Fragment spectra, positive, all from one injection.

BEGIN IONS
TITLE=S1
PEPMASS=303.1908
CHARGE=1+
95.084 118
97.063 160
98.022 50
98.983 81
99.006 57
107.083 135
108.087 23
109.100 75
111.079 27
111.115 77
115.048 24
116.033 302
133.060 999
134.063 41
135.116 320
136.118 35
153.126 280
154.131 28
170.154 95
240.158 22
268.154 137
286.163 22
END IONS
Ion C14H27N2O5+, likely [M+H]+ of C14H26N2O5; structure open. Class: Carboxylic acids and derivatives. Observed at 6.2 min.
Annotated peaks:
95.084 C7H11+
97.063 C6H9O+
98.022 C4H4NO2+
99.006 C4H3O3+
107.083 C8H11+
109.100 C8H13+
111.115 C8H15+
116.033 C4H6NO3+
133.060 C4H9N2O3+
135.116 C10H15+
153.126 C10H17O+
268.154 C14H22NO4+ loss of H2O + NH3

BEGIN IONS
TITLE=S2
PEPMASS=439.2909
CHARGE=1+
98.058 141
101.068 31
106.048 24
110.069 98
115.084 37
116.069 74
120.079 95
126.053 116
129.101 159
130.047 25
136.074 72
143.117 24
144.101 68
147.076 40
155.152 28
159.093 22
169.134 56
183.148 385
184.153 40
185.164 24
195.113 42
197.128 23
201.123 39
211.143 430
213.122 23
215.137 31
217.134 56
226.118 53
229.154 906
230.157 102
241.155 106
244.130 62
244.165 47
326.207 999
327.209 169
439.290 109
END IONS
Ion C22H39N4O5+, likely [M+H]+ of C22H38N4O5; structure open. Class: Polypeptides. Observed at 4.8 min.
Structure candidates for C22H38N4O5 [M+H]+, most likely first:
9% CC(C)CC(N)C(=O)N1CCCC1C(=O)N1CCCC1C(=O)NC(CC(C)C)C(=O)O
7% CCC(C)C(N)C(=O)N1CCCC1C(=O)N1CCCC1C(=O)NC(CC(C)C)C(=O)O (in silico)
4% CCC(C)C(NC(=O)C1CCCN1C(=O)C1CCCN1C(=O)C(N)CC(C)C)C(=O)O (in silico)
4% CCC(C)C(N)C(=O)N1CCCC1C(=O)N1CCCC1C(=O)NC(C(=O)O)C(C)CC (in silico)
76% not listed
Annotated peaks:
110.069 C5H8N3+
116.069 C5H10NO2+
120.079 C8H10N+
126.053 C6H8NO2+
129.101 C6H13N2O+
136.074 C8H10NO+
144.101 C7H14NO2+
183.148 C10H19N2O+
211.143 C11H19N2O2+
217.134 C13H17N2O+
244.130 C10H18N3O4+
439.290 C22H39N4O5+ (precursor)

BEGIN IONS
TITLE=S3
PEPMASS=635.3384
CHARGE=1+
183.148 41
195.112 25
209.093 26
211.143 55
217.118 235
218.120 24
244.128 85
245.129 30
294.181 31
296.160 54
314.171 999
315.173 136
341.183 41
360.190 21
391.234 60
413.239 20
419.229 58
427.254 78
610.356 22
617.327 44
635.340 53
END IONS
Ion C30H47N6O9+, likely [M+H]+ of C30H46N6O9; structure open. Observed at 4.5 min.
Structure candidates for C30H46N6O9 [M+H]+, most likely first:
13% CC(C)CC(NC(=O)C1CCCN1C(=O)C1CCC(=O)N1)C(=O)N1CCCC1C(=O)N1CCCC1C(=O)NC(C(=O)O)C(C)O (in silico)
3% CCC(C)C(NC(=O)C1CCCN1C(=O)C1CCC(=O)N1)C(=O)N1CCCC1C(=O)N1CCCC1C(=O)NC(C(=O)O)C(C)O (in silico)
84% not listed
Annotated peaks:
183.148 C10H19N2O+
211.143 C11H19N2O2+
419.229 C21H31N4O5+
617.327 C30H45N6O8+ loss of H2O
635.340 C30H47N6O9+ (precursor)

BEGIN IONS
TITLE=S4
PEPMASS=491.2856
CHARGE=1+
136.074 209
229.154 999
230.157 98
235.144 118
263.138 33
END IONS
The ion is C25H39N4O6+. Class: Carboxylic acids and derivatives. Observed at 4.7 min.
Annotated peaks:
136.074 C8H10NO+

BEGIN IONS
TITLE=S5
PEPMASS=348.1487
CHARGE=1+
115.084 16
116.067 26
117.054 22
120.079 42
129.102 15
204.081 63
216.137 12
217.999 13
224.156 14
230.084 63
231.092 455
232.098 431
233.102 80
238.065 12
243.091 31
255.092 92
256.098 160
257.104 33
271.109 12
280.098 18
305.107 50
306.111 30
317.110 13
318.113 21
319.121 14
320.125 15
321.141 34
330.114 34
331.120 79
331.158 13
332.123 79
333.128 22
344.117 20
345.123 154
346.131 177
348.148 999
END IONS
Ion C24H18N3+, likely [M+H]+ of C24H17N3; structure open. Class: Indoles and derivatives. Observed at 6.3 min.
Structure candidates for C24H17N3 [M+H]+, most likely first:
17% 2,3-bis(1H-indol-3-yl)-1H-indole, c1ccc2c(-c3[nH]c4ccccc4c3-c3c[nH]c4ccccc34)c[nH]c2c1
4% 2,6-bis(1H-indol-2-yl)-1H-indole, c1ccc2[nH]c(-c3ccc4cc(-c5cc6ccccc6[nH]5)[nH]c4c3)cc2c1
3% 2,3-bis(1H-indol-2-yl)-1H-indole, c1ccc2[nH]c(-c3[nH]c4ccccc4c3-c3cc4ccccc4[nH]3)cc2c1
3% 1,5-bis(1H-indol-2-yl)indole, c1ccc2[nH]c(-c3ccc4c(ccn4-c4cc5ccccc5[nH]4)c3)cc2c1
3% 7-(1H-indol-4-yl)-4-(1H-indol-7-yl)-1H-indole, c1cc(-c2ccc(-c3cccc4[nH]ccc34)c3[nH]ccc23)c2[nH]ccc2c1
70% not listed
Annotated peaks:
120.079 C8H10N+
231.092 C16H11N2+
243.091 C17H11N2+
305.107 C22H13N2+ loss of C2H5N
331.120 C24H15N2+ loss of NH3
348.148 C24H18N3+ (precursor)

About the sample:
Source: Photorhabdus
Mass spectrometer: impact
Preparation in this study: Bacterial culture extracts analysed by UPLC-HRMS on a Bruker impact QTOF instrument.
Study: Xenorhabdus Photorhabdus GoetheUni
MassIVE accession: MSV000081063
